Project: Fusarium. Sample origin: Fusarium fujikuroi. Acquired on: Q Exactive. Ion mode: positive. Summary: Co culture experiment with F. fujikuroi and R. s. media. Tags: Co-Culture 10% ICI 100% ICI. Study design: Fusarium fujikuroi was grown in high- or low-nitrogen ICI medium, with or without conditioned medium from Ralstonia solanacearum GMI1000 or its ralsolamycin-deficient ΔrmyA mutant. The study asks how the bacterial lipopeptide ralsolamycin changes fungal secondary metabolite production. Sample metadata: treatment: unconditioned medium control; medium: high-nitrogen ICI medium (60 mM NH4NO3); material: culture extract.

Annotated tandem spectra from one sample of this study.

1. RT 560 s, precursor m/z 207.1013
207.101 21 C12H15O3+ precursor
205.195 7
166.095 10
165.091 81 C10H13O2+ (loss of C2H2O)
149.133 5
149.023 6 C8H5O3+ (loss of C4H10)
147.081 3
143.997 2
137.096 4
136.048 7
135.117 3
135.080 4 C9H11O+ (loss of C3H4O2)
135.045 78 C8H7O2+ (loss of C4H8O)
125.987 2
123.117 2
121.102 4 C9H13+ (loss of C3H2O3)
121.029 3
120.081 2
119.086 3
115.964 5
109.102 6 C8H13+ (loss of C4H2O3)
108.053 8
107.086 2
107.050 100 C7H7O+ (loss of C5H8O2)
101.060 22 C5H9O2+ (loss of C7H6O)
95.086 5 C7H11+ (loss of C5H4O3)
84.960 6
79.055 19 C6H7+ (loss of C6H8O3)
74.069 5
73.066 87 C4H9O+ (loss of C8H6O2)
Annotation?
C12H15O3+; most likely C12H14O3 as [M+H]+. No structure assigned. Estimated probability 0.97.

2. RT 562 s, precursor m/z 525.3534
498.243 2
472.305 3
430.295 4
414.292 4
413.288 31
412.285 100 C26H38NO3+ (loss of C2H11NO4)
338.256 14
337.253 54
320.246 5
319.242 20
261.221 5 C18H29O+
241.196 2
227.179 4
227.143 9 C16H19O+
213.164 4
209.133 8 C16H17+
199.149 2
175.123 20 C11H15N2+
159.117 3
158.081 6 C7H12NO3+
76.040 7 C2H6NO2+
What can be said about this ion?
C28H49N2O7+; most likely C28H45NO7 as [M+NH4]+. No structure assigned. Class: Steroids and steroid derivatives. Estimated probability 0.91.
Candidates for C28H45NO7 [M+NH4]+, with the chance of each: CC(=O)OC1CCC2(C)C(C1)CC(O)C1C2CC(O)C2(C)C(C(C)CCC(=O)NCC(=O)O)CCC12 (in silico) (0.09); CC(=O)OC1CC2C(C(O)CC3CC(O)CCC32C)C2CCC(C(C)CCC(=O)NCC(=O)O)C12C (in silico) (0.04); CC(=O)OC1CC2CC(O)CCC2(C)C2CC(O)C3(C)C(C(C)CCC(=O)NCC(=O)O)CCC3C12 (in silico) (0.04); not listed (0.83)

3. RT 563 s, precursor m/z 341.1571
341.157 50 C15H26NaO7+ precursor
325.125 5 C14H22NaO7+ (loss of CH4)
306.143 4
305.139 17
279.991 7
227.089 3
225.110 4
209.079 5 C9H14NaO4+ (loss of C6H12O3)
183.066 2
171.102 2
155.071 2
143.071 3
132.103 3
128.107 2
121.065 8 C8H9O+
115.076 13 C6H11O2+
115.040 3
111.044 3
106.074 11
105.071 100 C8H9+
105.034 17 C7H5O+
101.060 23 C5H9O2+
86.097 4
73.066 9 C4H9O+
71.087 3
71.050 2
69.071 2
Best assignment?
C15H26NaO7+; most likely C15H26O7 as [M+Na]+. No structure assigned. Another ion of the same compound would help confirm this. Estimated probability 0.90.

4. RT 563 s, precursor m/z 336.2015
319.243 10
302.168 9
301.165 54 C15H25O6+ (loss of H2O + NH3)
297.131 24
275.176 4
266.049 3
231.087 12
227.143 8
209.133 14
187.097 3
186.980 3
186.121 4
185.118 19 C10H17O3+ (loss of C5H13NO4)
183.063 4
171.065 6 C8H11O4+ (loss of C7H19NO3)
157.122 4
143.071 41
135.081 4 C9H11O+
133.050 6 C5H9O4+
129.055 3
118.058 5
117.055 90 C5H9O3+
116.079 4
116.043 7
115.076 57 C6H11O2+
115.039 100 C5H7O3+
105.071 31 C8H9+
101.060 22 C5H9O2+
97.102 4 C7H13+
91.055 3
87.045 20 C4H7O2+
73.066 18 C4H9O+
71.087 47 C5H11+
71.050 3
69.071 3
57.035 5 C3H5O+
What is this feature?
C15H30NO7+; most likely C15H26O7 as [M+NH4]+. No structure assigned. Estimated probability 0.97.

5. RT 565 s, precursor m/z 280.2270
219.175 7 C15H23O+ (loss of C2H7NO)
209.118 12
200.202 6 C12H26NO+ (loss of C5H4O)
191.107 6
171.102 20
163.112 12 C11H15O+ (loss of C6H15NO)
153.128 28 C10H17O+ (loss of C7H13NO)
151.112 5 C10H15O+ (loss of C7H15NO)
149.096 17 C10H13O+ (loss of C7H17NO)
149.024 16
147.117 6 C11H15+ (loss of C6H15NO2)
145.050 8
143.071 10
135.117 8 C10H15+ (loss of C7H15NO2)
135.081 13 C9H11O+ (loss of C8H19NO)
128.108 28
121.102 16 C9H13+ (loss of C8H17NO2)
121.065 7 C8H9O+ (loss of C9H21NO)
120.081 16
115.076 7 C6H11O2+ (loss of C11H19N)
109.102 8 C8H13+ (loss of C9H17NO2)
107.086 8 C8H11+ (loss of C9H19NO2)
107.077 6
106.074 47
105.071 100 C8H9+ (loss of C9H21NO2)
101.060 15 C5H9O2+ (loss of C12H21N)
99.045 9 C5H7O2+ (loss of C12H23N)
97.102 9 C7H13+ (loss of C10H17NO2)
95.086 10 C7H11+ (loss of C10H19NO2)
93.071 6 C7H9+ (loss of C10H21NO2)
86.097 42
81.071 7 C6H9+ (loss of C11H21NO2)
73.066 14 C4H9O+
71.087 7 C5H11+
71.050 5 C4H7O+
69.071 5 C5H9+
What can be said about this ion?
The ion is C17H30NO2+. Estimated probability 1.00.
